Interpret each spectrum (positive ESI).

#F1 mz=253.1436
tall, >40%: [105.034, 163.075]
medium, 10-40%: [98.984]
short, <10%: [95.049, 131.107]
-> Ion C14H21O4+, likely [M+H]+ of C14H20O4; structure open. Likely class: Benzene and substituted derivatives. Observed at 9.5 min.
Peak assignments: 95.049 C6H7O+ loss of C8H14O3; 105.034 C7H5O+ loss of C7H16O3; 163.075 C10H11O2+ loss of C4H10O2
Possible structures for C14H20O4 [M+H]+ (probability): 1-(1-methoxypropan-2-yloxy)propan-2-yl benzoate, COCC(C)OCC(C)OC(=O)c1ccccc1, p=0.09; 3-(3-methoxypropoxy)propyl benzoate, COCCCOCCCOC(=O)c1ccccc1, p=0.07; 2-(2-methoxypropoxy)propyl benzoate, COC(C)COC(C)COC(=O)c1ccccc1, p=0.05; none of these, p=0.79

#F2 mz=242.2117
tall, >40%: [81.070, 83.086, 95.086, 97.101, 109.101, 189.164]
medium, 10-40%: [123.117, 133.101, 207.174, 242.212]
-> Composition C14H28NO2+; not identified further. Observed at 9.9 min.
Peak assignments: 81.070 C6H9+ loss of C8H19NO2; 83.086 C6H11+ loss of C8H17NO2; 95.086 C7H11+ loss of C7H17NO2; 97.101 C7H13+ loss of C7H15NO2; 109.101 C8H13+ loss of C6H15NO2; 123.117 C9H15+ loss of C5H13NO2; 133.101 C10H13+ loss of C4H15NO2; 189.164 C14H21+ loss of 2 H2O + NH3; 207.174 C14H23O+ loss of H2O + NH3; 242.212 C14H28NO2+ precursor

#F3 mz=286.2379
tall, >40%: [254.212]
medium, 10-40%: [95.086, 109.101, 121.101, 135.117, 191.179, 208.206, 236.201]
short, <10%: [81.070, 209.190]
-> Ion C16H32NO3+, likely [M+H]+ of C16H31NO3; structure open. Observed at 10.0 min.
Peak assignments: 81.070 C6H9+; 95.086 C7H11+ loss of C9H21NO3; 109.101 C8H13+ loss of C8H19NO3; 121.101 C9H13+ loss of C7H19NO3; 135.117 C10H15+ loss of C6H17NO3; 191.179 C14H23+ loss of C2H9NO3; 208.206 C14H26N+ loss of C2H6O3; 209.190 C14H25O+ loss of C2H7NO2; 236.201 C15H26NO+ loss of CH6O2; 254.212 C15H28NO2+ loss of CH4O

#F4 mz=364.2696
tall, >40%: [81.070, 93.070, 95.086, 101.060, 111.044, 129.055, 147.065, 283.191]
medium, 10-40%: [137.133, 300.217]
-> Composition C18H38NO6+; not identified further. Likely class: Fatty Acyls. Observed at 10.0 min.
Peak assignments: 81.070 C6H9+; 93.070 C7H9+; 95.086 C7H11+; 101.060 C5H9O2+; 111.044 C6H7O2+; 129.055 C6H9O3+; 137.133 C10H17+; 147.065 C6H11O4+; 283.191 C16H27O4+ loss of C2H11NO2; 300.217 C16H30NO4+ loss of C2H8O2

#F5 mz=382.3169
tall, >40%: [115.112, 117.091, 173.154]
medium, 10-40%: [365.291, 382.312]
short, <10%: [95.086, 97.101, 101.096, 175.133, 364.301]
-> Ion C19H44NO6+, likely [M+NH4]+ of C19H40O6; structure open. Likely class: Organooxygen compounds. Observed at 9.8 min.
Peak assignments: 95.086 C7H11+; 97.101 C7H13+; 101.096 C6H13O+; 115.112 C7H15O+; 117.091 C6H13O2+; 173.154 C10H21O2+; 175.133 C9H19O3+; 365.291 C19H41O6+ loss of NH3; 382.312 C19H44NO6+ precursor
Possible structures for C19H40O6 [M+NH4]+ (probability): 5,8,11,14-tetramethyl-4,7,10,13,16-pentaoxaicosan-2-ol, CCCCOCC(C)OCC(C)OCC(C)OCC(C)OCC(C)O, p=0.47; CCCCOC(C)COC(C)COC(C)COC(C)COC(C)CO, p=0.11; CC(C)COC(C)COC(C)COC(C)COC(C)COC(C)CO, p=0.09; none of these, p=0.33

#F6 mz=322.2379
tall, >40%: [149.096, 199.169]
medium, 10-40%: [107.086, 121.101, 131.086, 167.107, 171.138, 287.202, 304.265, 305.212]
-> Composition C19H32NO3+; not identified further. Observed at 10.0 min.
Peak assignments: 107.086 C8H11+; 121.101 C9H13+; 131.086 C10H11+ loss of C9H21NO3; 149.096 C10H13O+ loss of C9H19NO2; 167.107 C10H15O2+ loss of C9H17NO; 171.138 C10H19O2+ loss of C9H13NO; 199.169 C12H23O2+ loss of C7H9NO; 287.202 C19H27O2+ loss of H2O + NH3; 305.212 C19H29O3+ loss of NH3

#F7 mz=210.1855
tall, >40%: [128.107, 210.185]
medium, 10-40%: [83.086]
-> Ion C13H24NO+, likely [M+H]+ of C13H23NO; structure open. Observed at 9.9 min.
Peak assignments: 83.086 C6H11+ loss of C7H13NO; 128.107 C7H14NO+ loss of C6H10; 210.185 C13H24NO+ precursor

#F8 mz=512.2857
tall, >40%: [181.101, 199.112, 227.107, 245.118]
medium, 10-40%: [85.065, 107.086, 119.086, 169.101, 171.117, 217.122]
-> Ion C26H42NO9+, likely [M+NH4]+ of C26H38O9; structure open. Observed at 10.0 min.
Peak assignments: 85.065 C5H9O+; 107.086 C8H11+; 119.086 C9H11+; 169.101 C13H13+; 171.117 C13H15+; 181.101 C14H13+; 199.112 C14H15O+; 217.122 C14H17O2+; 227.107 C15H15O2+; 245.118 C15H17O3+

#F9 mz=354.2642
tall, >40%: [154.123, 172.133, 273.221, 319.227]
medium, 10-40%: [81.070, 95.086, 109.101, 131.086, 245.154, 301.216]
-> Composition C20H36NO4+; not identified further. Observed at 9.8 min.
Peak assignments: 81.070 C6H9+; 95.086 C7H11+; 109.101 C8H13+; 131.086 C10H11+; 154.123 C9H16NO+; 172.133 C9H18NO2+ loss of C11H18O2; 273.221 C19H29O+ loss of CH7NO3; 301.216 C20H29O2+ loss of 2 H2O + NH3; 319.227 C20H31O3+ loss of H2O + NH3

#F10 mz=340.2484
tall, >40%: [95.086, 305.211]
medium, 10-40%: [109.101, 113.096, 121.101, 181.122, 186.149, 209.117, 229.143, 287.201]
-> Composition C19H34NO4+; not identified further. Observed at 9.5 min.
Peak assignments: 95.086 C7H11+; 109.101 C8H13+; 113.096 C7H13O+; 121.101 C9H13+; 181.122 C11H17O2+ loss of C8H17NO2; 186.149 C10H20NO2+ loss of C9H14O2; 209.117 C12H17O3+ loss of C7H17NO; 229.143 C12H21O4+ loss of C7H13N; 287.201 C19H27O2+ loss of 2 H2O + NH3; 305.211 C19H29O3+ loss of H2O + NH3

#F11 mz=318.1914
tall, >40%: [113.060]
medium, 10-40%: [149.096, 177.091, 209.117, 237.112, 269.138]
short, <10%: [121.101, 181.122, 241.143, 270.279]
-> Ion C15H28NO6+, likely [M+NH4]+ of C15H24O6; structure open. Observed at 9.5 min.
Peak assignments: 113.060 C6H9O2+; 121.101 C9H13+ loss of C6H15NO6; 149.096 C10H13O+ loss of C5H15NO5; 181.122 C11H17O2+ loss of C4H11NO4; 209.117 C12H17O3+ loss of C3H11NO3; 237.112 C13H17O4+ loss of C2H11NO2; 241.143 C13H21O4+ loss of C2H7NO2; 269.138 C14H21O5+ loss of CH7NO

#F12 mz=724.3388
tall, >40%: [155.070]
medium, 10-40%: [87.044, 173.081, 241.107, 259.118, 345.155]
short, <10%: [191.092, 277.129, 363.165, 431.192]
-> Ion C32H54NO17+, likely [M+NH4]+ of C32H50O17; structure open. Likely class: Carboxylic acids and derivatives. Observed at 9.4 min.
Peak assignments: 87.044 C4H7O2+; 155.070 C8H11O3+; 173.081 C8H13O4+; 191.092 C8H15O5+; 241.107 C12H17O5+; 259.118 C12H19O6+; 277.129 C12H21O7+; 345.155 C16H25O8+; 431.192 C20H31O10+
Possible structures for C32H50O17 [M+NH4]+ (probability): CC(O)CC(=O)OC(C)CC(=O)OC(C)CC(=O)OC(C)CC(=O)OC(C)CC(=O)OC(C)CC(=O)OC(C)CC(=O)OC(C)CC(=O)O (in silico), p=0.24; none of these, p=0.76

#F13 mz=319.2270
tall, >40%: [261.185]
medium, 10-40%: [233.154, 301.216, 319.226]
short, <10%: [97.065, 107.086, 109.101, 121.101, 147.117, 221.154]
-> Composition C20H31O3+; not identified further. Observed at 10.0 min.
Peak assignments: 97.065 C6H9O+; 107.086 C8H11+; 109.101 C8H13+; 121.101 C9H13+ loss of C11H18O3; 147.117 C11H15+ loss of C9H16O3; 221.154 C14H21O2+ loss of C6H10O; 233.154 C15H21O2+ loss of C5H10O; 261.185 C17H25O2+ loss of C3H6O; 301.216 C20H29O2+ loss of H2O; 319.226 C20H31O3+ precursor

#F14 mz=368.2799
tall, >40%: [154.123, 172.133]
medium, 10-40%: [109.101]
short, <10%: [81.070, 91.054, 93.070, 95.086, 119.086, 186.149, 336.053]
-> Composition C21H38NO4+; not identified further. Observed at 10.1 min.
Peak assignments: 81.070 C6H9+; 91.054 C7H7+; 93.070 C7H9+; 95.086 C7H11+; 109.101 C8H13+; 119.086 C9H11+; 154.123 C9H16NO+; 172.133 C9H18NO2+ loss of C12H20O2; 186.149 C10H20NO2+ loss of C11H18O2

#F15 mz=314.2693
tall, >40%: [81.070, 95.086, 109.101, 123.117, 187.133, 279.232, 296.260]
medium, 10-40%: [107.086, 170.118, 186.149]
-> Composition C18H36NO3+; not identified further. Likely class: Fatty Acyls. Observed at 9.6 min.
Peak assignments: 81.070 C6H9+; 95.086 C7H11+; 107.086 C8H11+; 109.101 C8H13+; 123.117 C9H15+ loss of C9H21NO3; 170.118 C9H16NO2+ loss of C9H20O; 186.149 C10H20NO2+ loss of C8H16O; 187.133 C10H19O3+ loss of C8H17N; 279.232 C18H31O2+ loss of H2O + NH3; 296.260 C18H34NO2+ loss of H2O

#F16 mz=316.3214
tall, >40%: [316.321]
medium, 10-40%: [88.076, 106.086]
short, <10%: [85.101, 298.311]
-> Composition C19H42NO2+; not identified further. Observed at 9.6 min.
Peak assignments: 85.101 C6H13+; 298.311 C19H40NO+ loss of H2O; 316.321 C19H42NO2+ precursor

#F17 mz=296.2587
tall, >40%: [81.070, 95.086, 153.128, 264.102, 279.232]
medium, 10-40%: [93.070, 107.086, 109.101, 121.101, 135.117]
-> Composition C18H34NO2+; not identified further. Observed at 9.6 min.
Peak assignments: 81.070 C6H9+; 93.070 C7H9+; 95.086 C7H11+; 107.086 C8H11+ loss of C10H23NO2; 109.101 C8H13+ loss of C10H21NO2; 121.101 C9H13+ loss of C9H21NO2; 135.117 C10H15+ loss of C8H19NO2; 153.128 C10H17O+ loss of C8H17NO; 279.232 C18H31O2+ loss of NH3

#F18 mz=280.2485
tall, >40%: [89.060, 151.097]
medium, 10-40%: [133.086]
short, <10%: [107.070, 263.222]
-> Ion C14H34NO4+, likely [M+NH4]+ of C14H30O4; structure open. Likely class: Organooxygen compounds. Observed at 9.6 min.
Peak assignments: 107.070 C4H11O3+ loss of C10H23NO; 151.097 C6H15O4+ loss of C8H19N; 263.222 C14H31O4+ loss of NH3
Possible structures for C14H30O4 [M+NH4]+ (probability): 2-[2-(2-octoxyethoxy)ethoxy]ethanol, CCCCCCCCOCCOCCOCCO, p=0.43; none of these, p=0.57

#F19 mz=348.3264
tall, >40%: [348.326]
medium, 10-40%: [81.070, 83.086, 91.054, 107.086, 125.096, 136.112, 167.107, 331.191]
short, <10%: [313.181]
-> Composition C23H42NO+; not identified further. Likely class: Benzene and substituted derivatives. Observed at 9.6 min.
Peak assignments: 81.070 C6H9+; 83.086 C6H11+; 91.054 C7H7+; 107.086 C8H11+; 125.096 C8H13O+; 136.112 C9H14N+; 348.326 C23H42NO+ precursor

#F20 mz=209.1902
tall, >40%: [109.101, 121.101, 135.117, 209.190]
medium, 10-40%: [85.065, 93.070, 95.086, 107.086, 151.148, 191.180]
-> Composition C14H25O+; not identified further. Observed at 9.8 min.
Peak assignments: 85.065 C5H9O+ loss of C9H16; 93.070 C7H9+ loss of C7H16O; 95.086 C7H11+ loss of C7H14O; 107.086 C8H11+ loss of C6H14O; 109.101 C8H13+ loss of C6H12O; 121.101 C9H13+ loss of C5H12O; 135.117 C10H15+ loss of C4H10O; 151.148 C11H19+ loss of C3H6O; 191.180 C14H23+ loss of H2O; 209.190 C14H25O+ precursor

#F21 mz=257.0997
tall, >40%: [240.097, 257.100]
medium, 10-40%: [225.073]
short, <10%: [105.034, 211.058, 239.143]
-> Ion C16H17OS+, likely [M+H]+ of C16H16OS; structure open. Observed at 9.8 min.
Peak assignments: 105.034 C7H5O+ loss of C9H12S; 211.058 C14H11S+ loss of C2H6O; 225.073 C15H13S+ loss of CH4O; 240.097 C16H16S+•; 257.100 C16H17OS+ precursor
Possible structures for C16H16OS [M+H]+ (probability): 3-ethyl-8-methyl-6H-benzo[c]thiochromene 5-oxide, CCc1ccc2c(c1)S(=O)Cc1cc(C)ccc1-2, p=0.04; 2,9,9-trimethylthioxanthene 10-oxide, Cc1ccc2c(c1)C(C)(C)c1ccccc1S2=O, p=0.03; CCc1ccc2c(c1)S(=O)c1cc(CC)ccc1-2 (in silico), p=0.03; none of these, p=0.90

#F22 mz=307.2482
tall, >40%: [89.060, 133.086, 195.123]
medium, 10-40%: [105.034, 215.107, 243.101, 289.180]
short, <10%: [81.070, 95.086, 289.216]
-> Ion C16H35O5+, likely [M+H]+ of C16H34O5; structure open. Likely class: Organooxygen compounds. Observed at 9.6 min.
Peak assignments: 81.070 C6H9+; 89.060 C4H9O2+; 95.086 C7H11+; 133.086 C6H13O3+ loss of C10H22O2; 195.123 C8H19O5+ loss of C8H16
Possible structures for C16H34O5 [M+H]+ (probability): CCCCCCCCOCCOCCOCCOCCO, p=0.28; none of these, p=0.72

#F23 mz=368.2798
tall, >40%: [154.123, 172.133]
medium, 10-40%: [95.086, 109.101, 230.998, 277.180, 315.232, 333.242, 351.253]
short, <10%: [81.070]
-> Composition C21H38NO4+; not identified further. Observed at 9.6 min.
Peak assignments: 81.070 C6H9+; 95.086 C7H11+; 109.101 C8H13+; 154.123 C9H16NO+; 172.133 C9H18NO2+ loss of C12H20O2; 315.232 C21H31O2+ loss of 2 H2O + NH3; 333.242 C21H33O3+ loss of H2O + NH3; 351.253 C21H35O4+ loss of NH3

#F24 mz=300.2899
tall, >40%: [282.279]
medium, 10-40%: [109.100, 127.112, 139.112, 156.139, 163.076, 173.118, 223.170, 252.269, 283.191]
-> Composition C18H38NO2+; not identified further. Observed at 9.7 min.
Peak assignments: 127.112 C8H15O+ loss of C10H23NO; 139.112 C9H15O+ loss of C9H23NO; 156.139 C9H18NO+ loss of C9H20O; 252.269 C17H34N+ loss of CH4O2; 282.279 C18H36NO+ loss of H2O

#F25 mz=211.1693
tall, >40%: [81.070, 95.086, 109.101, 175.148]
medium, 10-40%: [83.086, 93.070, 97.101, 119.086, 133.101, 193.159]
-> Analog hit: 3-hydroxylauric acid | CCCCCCCCCC(O)CC(=O)O | [M+H-H2O]+ | delta +12.0000 | +C. Ion formula C13H23O2+. The scaffold is a hypothesis. Observed at 9.4 min.
Peak assignments: 81.070 C6H9+ loss of C7H14O2; 83.086 C6H11+ loss of C7H12O2; 93.070 C7H9+ loss of C6H14O2; 95.086 C7H11+ loss of C6H12O2; 97.101 C7H13+ loss of C6H10O2; 109.101 C8H13+ loss of C5H10O2; 133.101 C10H13+ loss of C3H10O2; 175.148 C13H19+ loss of 2 H2O; 193.159 C13H21O+ loss of H2O

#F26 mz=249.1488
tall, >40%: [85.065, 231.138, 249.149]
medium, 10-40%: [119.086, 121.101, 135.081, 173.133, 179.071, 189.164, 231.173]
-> Composition C15H21O3+; not identified further. Observed at 9.8 min.
Peak assignments: 85.065 C5H9O+ loss of C10H12O2; 119.086 C9H11+ loss of C6H10O3; 121.101 C9H13+ loss of C6H8O3; 135.081 C9H11O+ loss of C6H10O2; 173.133 C13H17+ loss of C2H4O3; 179.071 C10H11O3+ loss of C5H10; 231.138 C15H19O2+ loss of H2O; 249.149 C15H21O3+ precursor

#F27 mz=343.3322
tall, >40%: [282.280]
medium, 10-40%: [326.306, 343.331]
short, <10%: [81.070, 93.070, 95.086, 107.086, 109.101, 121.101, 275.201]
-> Ion C20H43N2O2+, likely [M+H]+ of C20H42N2O2; structure open. Observed at 9.8 min.
Peak assignments: 81.070 C6H9+; 95.086 C7H11+; 107.086 C8H11+; 121.101 C9H13+; 282.280 C18H36NO+ loss of C2H7NO; 326.306 C20H40NO2+ loss of NH3; 343.331 C20H43N2O2+ precursor

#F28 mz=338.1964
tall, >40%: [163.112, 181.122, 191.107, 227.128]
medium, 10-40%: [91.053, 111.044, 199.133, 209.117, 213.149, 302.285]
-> Ion C18H28NO5+, likely [M+NH4]+ of C18H24O5; structure open. Observed at 9.6 min.
Peak assignments: 111.044 C6H7O2+; 163.112 C11H15O+ loss of C7H13NO4; 181.122 C11H17O2+ loss of C7H11NO3; 191.107 C12H15O2+ loss of C6H13NO3; 199.133 C11H19O3+ loss of C7H9NO2; 209.117 C12H17O3+ loss of C6H11NO2; 213.149 C12H21O3+ loss of C6H7NO2; 227.128 C12H19O4+ loss of C6H9NO

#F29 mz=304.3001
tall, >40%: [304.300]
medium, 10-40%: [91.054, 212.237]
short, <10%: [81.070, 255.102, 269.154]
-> [M]+ of C21H38N: Benzododecinium, CCCCCCCCCCCC[N+](C)(C)Cc1ccccc1, or an isomer much like it. Likely class: Benzene and substituted derivatives. Observed at 10.0 min.
Peak assignments: 91.054 C7H7+; 212.237 C14H30N+ loss of C7H8; 304.300 C21H38N+ precursor
Possible structures for C21H38N [M]+ (probability): Benzododecinium, CCCCCCCCCCCC[N+](C)(C)Cc1ccccc1, p=0.96; none of these, p=0.04

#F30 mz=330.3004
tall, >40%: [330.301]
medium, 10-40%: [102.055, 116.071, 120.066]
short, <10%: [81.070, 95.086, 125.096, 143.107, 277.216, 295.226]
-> Composition C19H40NO3+; not identified further. Observed at 9.8 min.
Peak assignments: 81.070 C6H9+; 95.086 C7H11+; 102.055 C4H8NO2+; 116.071 C5H10NO2+; 120.066 C4H10NO3+; 125.096 C8H13O+; 143.107 C8H15O2+ loss of C11H25NO; 330.301 C19H40NO3+ precursor

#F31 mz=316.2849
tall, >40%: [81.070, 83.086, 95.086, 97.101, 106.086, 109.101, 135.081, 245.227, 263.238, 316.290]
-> Composition C18H38NO3+; not identified further. Observed at 9.5 min.
Peak assignments: 81.070 C6H9+; 83.086 C6H11+; 95.086 C7H11+; 97.101 C7H13+; 109.101 C8H13+; 135.081 C9H11O+ loss of C9H27NO2; 245.227 C18H29+ loss of H9NO3; 263.238 C18H31O+ loss of 2 H2O + NH3

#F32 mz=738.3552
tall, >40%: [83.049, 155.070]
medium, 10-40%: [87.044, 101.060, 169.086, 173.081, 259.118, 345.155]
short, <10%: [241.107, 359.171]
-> Ion C33H56NO17+, likely [M+NH4]+ of C33H52O17; structure open. Likely class: Carboxylic acids and derivatives. Observed at 9.7 min.
Peak assignments: 83.049 C5H7O+; 87.044 C4H7O2+; 101.060 C5H9O2+; 155.070 C8H11O3+; 169.086 C9H13O3+; 173.081 C8H13O4+; 241.107 C12H17O5+; 259.118 C12H19O6+; 345.155 C16H25O8+; 359.171 C17H27O8+

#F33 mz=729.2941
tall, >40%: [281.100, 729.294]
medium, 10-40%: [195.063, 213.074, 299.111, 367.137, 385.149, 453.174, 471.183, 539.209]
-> Ion C32H50NaO17+, likely [M+Na]+ of C32H50O17; structure open. Likely class: Carboxylic acids and derivatives. Observed at 9.5 min.
Peak assignments: 195.063 C8H12NaO4+; 213.074 C8H14NaO5+; 281.100 C12H18NaO6+; 299.111 C12H20NaO7+; 367.137 C16H24NaO8+; 385.149 C18H25O9+; 453.174 C20H30NaO10+; 471.183 C20H32NaO11+; 539.209 C24H36NaO12+ loss of C8H14O5; 729.294 C32H50NaO17+ precursor
Possible structures for C32H50O17 [M+Na]+ (probability): CC(O)CC(=O)OC(C)CC(=O)OC(C)CC(=O)OC(C)CC(=O)OC(C)CC(=O)OC(C)CC(=O)OC(C)CC(=O)OC(C)CC(=O)O (in silico), p=0.23; none of these, p=0.77

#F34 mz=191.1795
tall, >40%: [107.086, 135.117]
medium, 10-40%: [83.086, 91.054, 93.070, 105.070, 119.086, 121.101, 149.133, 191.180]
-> Composition C14H23+; not identified further. Observed at 9.8 min.
Peak assignments: 83.086 C6H11+ loss of C8H12; 91.054 C7H7+ loss of C7H16; 93.070 C7H9+ loss of C7H14; 105.070 C8H9+ loss of C6H14; 107.086 C8H11+ loss of C6H12; 119.086 C9H11+ loss of C5H12; 121.101 C9H13+ loss of C5H10; 135.117 C10H15+ loss of C4H8; 149.133 C11H17+ loss of C3H6; 191.180 C14H23+ precursor

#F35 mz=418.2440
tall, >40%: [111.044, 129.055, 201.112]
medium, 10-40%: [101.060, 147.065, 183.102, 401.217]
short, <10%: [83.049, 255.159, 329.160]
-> Tentative: (AA-BD)2 cylic (C20H32O8, [M+NH4]+), O=C1CCCCC(=O)OCCCCOC(=O)CCCCC(=O)OCCCCO1, or a close isomer. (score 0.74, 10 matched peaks). Observed at 9.6 min.
Peak assignments: 83.049 C5H7O+; 101.060 C5H9O2+; 111.044 C6H7O2+; 129.055 C6H9O3+; 147.065 C6H11O4+; 183.102 C10H15O3+; 201.112 C10H17O4+; 255.159 C14H23O4+ loss of C6H13NO4; 401.217 C20H33O8+ loss of NH3

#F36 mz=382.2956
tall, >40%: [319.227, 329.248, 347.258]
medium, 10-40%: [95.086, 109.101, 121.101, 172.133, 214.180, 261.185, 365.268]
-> Unknown. Observed at 10.0 min.

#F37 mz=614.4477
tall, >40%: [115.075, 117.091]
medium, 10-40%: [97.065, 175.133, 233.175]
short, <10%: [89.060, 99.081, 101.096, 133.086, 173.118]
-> Ion C30H64NO11+, likely [M+NH4]+ of C30H60O11; structure open. Likely class: Organooxygen compounds. Observed at 9.5 min.
Peak assignments: 89.060 C4H9O2+; 97.065 C6H9O+; 99.081 C6H11O+; 115.075 C6H11O2+; 117.091 C6H13O2+; 133.086 C6H13O3+; 175.133 C9H19O3+; 233.175 C12H25O4+
Possible structures for C30H60O11 [M+NH4]+ (probability): CC(O)COC(C)COC(C)COC(C)COC(C)COC(C)COC(C)COC(C)COC(C)COCC1CO1 (in silico), p=0.14; CC(CO)OCC(C)OCC(C)OCC(C)OCC(C)OCC(C)OCC(C)OCC(C)OCC(C)OCC1CO1 (in silico), p=0.03; none of these, p=0.83

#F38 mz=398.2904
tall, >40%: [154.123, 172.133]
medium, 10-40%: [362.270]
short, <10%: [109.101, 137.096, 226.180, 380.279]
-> Ion C22H40NO5+, likely [M+H]+ of C22H39NO5; structure open. Likely class: Fatty Acyls. Observed at 9.5 min.
Peak assignments: 109.101 C8H13+; 154.123 C9H16NO+; 172.133 C9H18NO2+; 362.270 C22H36NO3+ loss of 2 H2O; 380.279 C22H38NO4+ loss of H2O
Possible structures for C22H39NO5 [M+H]+ (probability): O=C(O)CCCCCCCCCCCC(=O)NCC1(CC(=O)O)CCCCC1 (in silico), p=0.10; none of these, p=0.90

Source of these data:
Source given for the study: environmental samples
Instrument: Q Exactive
Study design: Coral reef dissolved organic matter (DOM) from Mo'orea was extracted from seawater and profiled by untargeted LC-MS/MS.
Material: seawater DOM (PPL extract)
Setting: coral reef, Mo'orea
Method: Q Exactive LC-MS/MS, PPL extract
Dataset: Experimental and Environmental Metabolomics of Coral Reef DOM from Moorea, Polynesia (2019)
